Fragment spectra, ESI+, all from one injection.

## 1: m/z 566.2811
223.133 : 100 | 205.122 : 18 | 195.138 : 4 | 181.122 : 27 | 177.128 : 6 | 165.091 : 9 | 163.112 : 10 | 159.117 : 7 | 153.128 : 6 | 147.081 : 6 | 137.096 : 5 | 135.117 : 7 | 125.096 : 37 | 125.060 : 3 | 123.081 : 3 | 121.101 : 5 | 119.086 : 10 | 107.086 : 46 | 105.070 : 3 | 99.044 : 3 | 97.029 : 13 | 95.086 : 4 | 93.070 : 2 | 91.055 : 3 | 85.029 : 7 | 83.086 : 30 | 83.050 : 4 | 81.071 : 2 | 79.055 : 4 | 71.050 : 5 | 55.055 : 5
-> C25H44NO13+; most likely C25H40O13 as [M+NH4]+. No structure assigned. (p = 0.99). Collision energy 27.5.

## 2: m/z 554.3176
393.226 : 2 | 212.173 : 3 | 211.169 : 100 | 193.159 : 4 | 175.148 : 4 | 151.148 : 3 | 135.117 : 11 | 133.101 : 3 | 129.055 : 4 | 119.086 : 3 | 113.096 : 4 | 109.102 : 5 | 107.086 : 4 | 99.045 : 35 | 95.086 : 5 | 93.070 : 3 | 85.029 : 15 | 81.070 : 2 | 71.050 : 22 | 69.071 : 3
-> C25H48NO12+; most likely C25H44O12 as [M+NH4]+. No structure assigned. (p = 0.81). Collision energy 27.5.

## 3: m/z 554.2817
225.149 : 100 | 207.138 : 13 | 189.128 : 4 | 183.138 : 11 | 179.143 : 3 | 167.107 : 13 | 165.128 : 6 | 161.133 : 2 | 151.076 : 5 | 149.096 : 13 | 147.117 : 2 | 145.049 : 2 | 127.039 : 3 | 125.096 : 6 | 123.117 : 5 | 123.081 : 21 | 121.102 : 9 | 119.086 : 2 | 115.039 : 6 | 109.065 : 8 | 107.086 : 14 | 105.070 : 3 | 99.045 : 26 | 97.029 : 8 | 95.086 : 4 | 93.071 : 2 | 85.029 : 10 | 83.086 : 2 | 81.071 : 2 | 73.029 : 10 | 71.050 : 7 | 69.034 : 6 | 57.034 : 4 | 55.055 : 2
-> C24H44NO13+; most likely C24H40O13 as [M+NH4]+. No structure assigned. (p = 0.97). Collision energy 27.5.

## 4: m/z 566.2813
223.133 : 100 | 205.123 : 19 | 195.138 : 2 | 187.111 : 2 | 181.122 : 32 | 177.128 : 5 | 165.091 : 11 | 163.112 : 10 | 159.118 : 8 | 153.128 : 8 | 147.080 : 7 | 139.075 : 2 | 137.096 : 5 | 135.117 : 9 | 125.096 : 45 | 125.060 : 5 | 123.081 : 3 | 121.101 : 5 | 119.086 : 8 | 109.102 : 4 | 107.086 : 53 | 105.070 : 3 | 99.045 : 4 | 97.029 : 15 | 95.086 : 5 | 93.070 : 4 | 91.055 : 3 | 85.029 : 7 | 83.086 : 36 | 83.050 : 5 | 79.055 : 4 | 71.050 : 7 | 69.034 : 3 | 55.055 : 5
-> C25H44NO13+; most likely C25H40O13 as [M+NH4]+. No structure assigned. (p = 0.99). Collision energy 27.5.

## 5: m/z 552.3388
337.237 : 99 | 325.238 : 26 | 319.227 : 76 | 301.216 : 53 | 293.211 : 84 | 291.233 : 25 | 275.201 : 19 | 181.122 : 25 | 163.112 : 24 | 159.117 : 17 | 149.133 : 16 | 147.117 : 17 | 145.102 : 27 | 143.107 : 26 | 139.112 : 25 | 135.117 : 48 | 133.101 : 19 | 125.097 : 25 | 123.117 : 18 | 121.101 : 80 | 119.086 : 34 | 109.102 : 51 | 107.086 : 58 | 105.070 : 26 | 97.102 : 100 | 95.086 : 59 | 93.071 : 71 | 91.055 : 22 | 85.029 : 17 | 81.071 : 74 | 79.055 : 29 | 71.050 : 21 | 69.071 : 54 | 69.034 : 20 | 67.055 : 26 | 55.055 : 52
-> C26H50NO11+; most likely C26H46O11 as [M+NH4]+. No structure assigned. (p = 0.92). Collision energy 27.5.

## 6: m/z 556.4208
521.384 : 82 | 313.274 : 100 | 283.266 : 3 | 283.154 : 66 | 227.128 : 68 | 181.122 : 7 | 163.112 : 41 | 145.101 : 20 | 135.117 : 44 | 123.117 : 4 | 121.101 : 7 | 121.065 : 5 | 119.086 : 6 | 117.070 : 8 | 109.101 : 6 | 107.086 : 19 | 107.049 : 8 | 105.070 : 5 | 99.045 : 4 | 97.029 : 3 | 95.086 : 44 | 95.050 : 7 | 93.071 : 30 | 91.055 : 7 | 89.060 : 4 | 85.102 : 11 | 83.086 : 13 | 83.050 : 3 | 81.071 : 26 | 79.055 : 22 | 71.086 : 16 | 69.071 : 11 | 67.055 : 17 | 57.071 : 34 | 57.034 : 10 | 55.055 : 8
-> C31H58NO7+; most likely C31H54O7 as [M+NH4]+. No structure assigned. Class: Glycerolipids. (p = 0.98). Collision energy 27.5.

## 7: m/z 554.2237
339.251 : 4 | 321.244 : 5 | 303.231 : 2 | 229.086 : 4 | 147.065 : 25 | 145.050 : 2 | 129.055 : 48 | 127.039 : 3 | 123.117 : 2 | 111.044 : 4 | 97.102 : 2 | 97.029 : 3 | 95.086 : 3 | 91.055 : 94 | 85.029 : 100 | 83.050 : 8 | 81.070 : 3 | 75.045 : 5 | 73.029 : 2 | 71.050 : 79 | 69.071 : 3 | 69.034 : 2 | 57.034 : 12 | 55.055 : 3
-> C26H36NO12+; most likely C26H32O12 as [M+NH4]+. No structure assigned. (p = 0.99). Collision energy 27.5.

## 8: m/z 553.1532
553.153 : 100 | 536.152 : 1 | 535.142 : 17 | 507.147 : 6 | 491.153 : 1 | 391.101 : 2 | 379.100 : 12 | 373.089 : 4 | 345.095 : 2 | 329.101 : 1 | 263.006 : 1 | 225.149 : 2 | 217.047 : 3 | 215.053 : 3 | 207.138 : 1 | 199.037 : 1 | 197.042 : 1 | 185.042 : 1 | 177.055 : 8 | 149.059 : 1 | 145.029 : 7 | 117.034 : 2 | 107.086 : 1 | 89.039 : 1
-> C23H30NaO14+; most likely C23H30O14 as [M+Na]+. No structure assigned. (p = 0.99). Collision energy 27.5.
Ranked candidates for C23H30O14 [M+Na]+: COc1cc(C=CC(=O)OC2CC(O)(C(=O)O)CC(O)C2O)ccc1OC1OC(CO)C(O)C(O)C1O: 17%; COc1cc(C=CC(=O)OC2C(O)CC(O)(C(=O)O)CC2O)ccc1OC1OC(CO)C(O)C(O)C1O (in silico): 6%; none of these: 77%

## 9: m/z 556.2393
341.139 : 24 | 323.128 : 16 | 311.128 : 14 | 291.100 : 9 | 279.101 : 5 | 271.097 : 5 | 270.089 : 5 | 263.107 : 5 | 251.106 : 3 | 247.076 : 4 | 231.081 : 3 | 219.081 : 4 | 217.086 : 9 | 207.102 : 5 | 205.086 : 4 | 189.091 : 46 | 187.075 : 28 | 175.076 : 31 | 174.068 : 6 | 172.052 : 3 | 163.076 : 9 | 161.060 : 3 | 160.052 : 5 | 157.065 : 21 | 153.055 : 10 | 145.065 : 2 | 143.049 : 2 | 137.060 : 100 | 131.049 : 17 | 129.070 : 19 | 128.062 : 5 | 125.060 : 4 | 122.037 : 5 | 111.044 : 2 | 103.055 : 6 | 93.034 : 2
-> [M+NH4]+ of C26H34O12; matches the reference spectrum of COc1cc(C(O)C2COC(c3ccc(OC4OC(CO)C(O)C(O)C4O)c(OC)c3)C2CO)ccc1O. Stereochemistry is not determined. Collision energy 27.5.

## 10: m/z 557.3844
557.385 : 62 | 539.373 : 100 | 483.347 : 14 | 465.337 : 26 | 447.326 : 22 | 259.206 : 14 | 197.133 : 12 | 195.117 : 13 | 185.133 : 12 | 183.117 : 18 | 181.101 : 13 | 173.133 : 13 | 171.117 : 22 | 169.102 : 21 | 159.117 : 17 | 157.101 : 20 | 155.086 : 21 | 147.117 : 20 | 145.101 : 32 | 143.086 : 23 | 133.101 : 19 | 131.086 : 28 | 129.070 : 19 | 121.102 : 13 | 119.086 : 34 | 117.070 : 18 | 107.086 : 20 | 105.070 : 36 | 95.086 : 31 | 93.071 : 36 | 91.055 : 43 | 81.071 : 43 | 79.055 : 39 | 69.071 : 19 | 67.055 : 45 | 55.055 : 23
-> The ion is C34H53O6+. (p = 1.00). Collision energy 27.5.

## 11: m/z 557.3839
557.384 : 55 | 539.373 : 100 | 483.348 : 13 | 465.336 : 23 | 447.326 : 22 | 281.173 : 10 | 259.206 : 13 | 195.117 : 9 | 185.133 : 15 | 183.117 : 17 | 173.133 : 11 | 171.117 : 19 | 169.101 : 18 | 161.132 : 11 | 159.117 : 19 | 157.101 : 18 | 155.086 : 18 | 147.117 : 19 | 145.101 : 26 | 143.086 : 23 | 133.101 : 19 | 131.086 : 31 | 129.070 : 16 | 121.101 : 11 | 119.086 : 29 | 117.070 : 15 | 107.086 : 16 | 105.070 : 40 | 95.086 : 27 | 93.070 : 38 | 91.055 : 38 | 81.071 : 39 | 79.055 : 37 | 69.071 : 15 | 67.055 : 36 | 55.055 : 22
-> The ion is C34H53O6+. (p = 1.00). Collision energy 27.5.

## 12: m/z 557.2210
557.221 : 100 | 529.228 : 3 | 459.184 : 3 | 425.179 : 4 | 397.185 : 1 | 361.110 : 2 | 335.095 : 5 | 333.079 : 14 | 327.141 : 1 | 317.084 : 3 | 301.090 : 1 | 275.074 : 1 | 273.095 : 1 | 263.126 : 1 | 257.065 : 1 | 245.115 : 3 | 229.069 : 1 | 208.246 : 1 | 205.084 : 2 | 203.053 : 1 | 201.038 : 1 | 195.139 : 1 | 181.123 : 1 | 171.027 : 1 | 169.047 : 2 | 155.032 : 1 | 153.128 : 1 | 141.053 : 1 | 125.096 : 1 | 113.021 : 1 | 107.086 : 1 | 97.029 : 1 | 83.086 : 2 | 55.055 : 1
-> C24H38NaO13+; most likely C24H38O13 as [M+Na]+. No structure assigned. (p = 0.99). Collision energy 27.5.

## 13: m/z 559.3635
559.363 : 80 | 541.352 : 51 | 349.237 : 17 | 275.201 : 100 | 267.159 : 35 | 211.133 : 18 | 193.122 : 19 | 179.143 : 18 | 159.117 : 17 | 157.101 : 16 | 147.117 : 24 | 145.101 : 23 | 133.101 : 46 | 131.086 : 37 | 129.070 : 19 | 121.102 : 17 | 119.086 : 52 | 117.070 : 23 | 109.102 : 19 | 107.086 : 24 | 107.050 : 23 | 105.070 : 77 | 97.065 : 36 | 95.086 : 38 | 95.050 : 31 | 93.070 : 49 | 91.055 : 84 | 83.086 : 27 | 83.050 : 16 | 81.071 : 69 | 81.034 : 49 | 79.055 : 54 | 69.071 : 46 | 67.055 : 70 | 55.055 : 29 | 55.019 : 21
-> Tentative composition C33H51O7+. (p = 0.81). Collision energy 27.5.

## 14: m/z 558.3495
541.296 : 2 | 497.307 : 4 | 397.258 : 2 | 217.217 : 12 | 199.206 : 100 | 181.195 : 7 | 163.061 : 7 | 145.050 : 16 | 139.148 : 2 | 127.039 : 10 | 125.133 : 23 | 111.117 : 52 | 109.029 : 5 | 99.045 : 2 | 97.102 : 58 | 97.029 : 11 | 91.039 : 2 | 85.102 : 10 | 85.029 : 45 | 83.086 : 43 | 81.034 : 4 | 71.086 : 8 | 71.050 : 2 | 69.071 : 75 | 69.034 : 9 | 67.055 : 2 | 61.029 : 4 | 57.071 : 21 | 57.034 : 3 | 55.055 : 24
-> C25H52NO12+; most likely C25H48O12 as [M+NH4]+. No structure assigned. Class: Fatty Acyls. (p = 0.99). Collision energy 27.5.
Ranked candidates for C25H48O12 [M+NH4]+: CCCCCCCCCCC(COC1OC(CO)C(O)C(O)C1O)COC1OC(CO)C(O)C(O)C1O: 11%; none of these: 89%

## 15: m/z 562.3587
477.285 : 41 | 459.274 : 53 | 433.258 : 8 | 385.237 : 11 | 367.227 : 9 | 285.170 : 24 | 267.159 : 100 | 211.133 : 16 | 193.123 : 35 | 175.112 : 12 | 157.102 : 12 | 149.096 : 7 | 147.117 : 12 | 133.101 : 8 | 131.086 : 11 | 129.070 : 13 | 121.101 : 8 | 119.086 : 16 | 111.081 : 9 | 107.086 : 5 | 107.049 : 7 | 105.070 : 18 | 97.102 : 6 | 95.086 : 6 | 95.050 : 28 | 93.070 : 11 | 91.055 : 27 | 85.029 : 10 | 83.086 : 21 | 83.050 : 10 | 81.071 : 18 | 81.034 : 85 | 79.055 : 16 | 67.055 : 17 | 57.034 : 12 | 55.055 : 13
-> C28H52NO10+; most likely C28H48O10 as [M+NH4]+. No structure assigned. (p = 0.98). Collision energy 27.5.

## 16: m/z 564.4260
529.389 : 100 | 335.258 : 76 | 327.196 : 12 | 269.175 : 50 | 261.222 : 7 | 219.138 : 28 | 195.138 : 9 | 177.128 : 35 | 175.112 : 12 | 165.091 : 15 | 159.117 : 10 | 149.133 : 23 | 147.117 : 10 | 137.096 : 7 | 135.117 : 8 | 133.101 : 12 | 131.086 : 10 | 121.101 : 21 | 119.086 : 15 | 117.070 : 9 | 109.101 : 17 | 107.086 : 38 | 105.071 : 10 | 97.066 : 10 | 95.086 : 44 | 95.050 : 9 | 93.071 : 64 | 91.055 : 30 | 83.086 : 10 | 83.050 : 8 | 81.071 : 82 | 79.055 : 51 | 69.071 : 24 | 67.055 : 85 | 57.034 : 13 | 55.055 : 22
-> C33H58NO6+; most likely C33H54O6 as [M+NH4]+. No structure assigned. (p = 0.99). Collision energy 27.5.

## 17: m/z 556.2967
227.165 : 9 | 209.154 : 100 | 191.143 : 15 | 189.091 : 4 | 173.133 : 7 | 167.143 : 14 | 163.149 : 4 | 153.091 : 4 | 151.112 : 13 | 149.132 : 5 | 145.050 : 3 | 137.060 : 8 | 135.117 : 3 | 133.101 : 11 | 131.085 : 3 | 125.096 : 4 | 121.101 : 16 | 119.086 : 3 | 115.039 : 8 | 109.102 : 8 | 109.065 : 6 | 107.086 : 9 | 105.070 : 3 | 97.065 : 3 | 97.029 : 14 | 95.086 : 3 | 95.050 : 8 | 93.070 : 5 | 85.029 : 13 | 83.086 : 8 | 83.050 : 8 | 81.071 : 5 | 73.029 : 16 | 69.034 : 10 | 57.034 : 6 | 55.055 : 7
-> The ion is C24H46NO13+. (p = 1.00). Collision energy 27.5.

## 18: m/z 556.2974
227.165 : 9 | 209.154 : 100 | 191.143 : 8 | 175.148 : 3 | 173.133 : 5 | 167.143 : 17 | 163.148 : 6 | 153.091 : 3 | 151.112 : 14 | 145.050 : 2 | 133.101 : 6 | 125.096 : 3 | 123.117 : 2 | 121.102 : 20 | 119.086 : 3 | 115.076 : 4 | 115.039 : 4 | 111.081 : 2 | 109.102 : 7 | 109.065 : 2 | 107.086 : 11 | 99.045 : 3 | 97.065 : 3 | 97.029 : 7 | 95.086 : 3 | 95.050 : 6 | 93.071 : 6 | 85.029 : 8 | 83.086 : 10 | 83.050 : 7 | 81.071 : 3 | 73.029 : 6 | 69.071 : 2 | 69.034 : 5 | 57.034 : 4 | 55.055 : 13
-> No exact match. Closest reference: a known compound, CC(C=CC1(O)C(C)CC(=O)CC1(C)C)OC1OC(COC2OCC(O)C(O)C2O)C(O)C(O)C1O ([M+NH4]+ 538.2858), shifted by +18.0106 (+H2O). Ion formula C24H46NO13+. Treat the relationship as a lead only. Collision energy 27.5.

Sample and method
Source given for the study: Bergenia purpurascens
Acquired on: Q Exactive
Dataset: Reference metabolome of Bergenia purpurascens, several tissues, redundant spectra removed
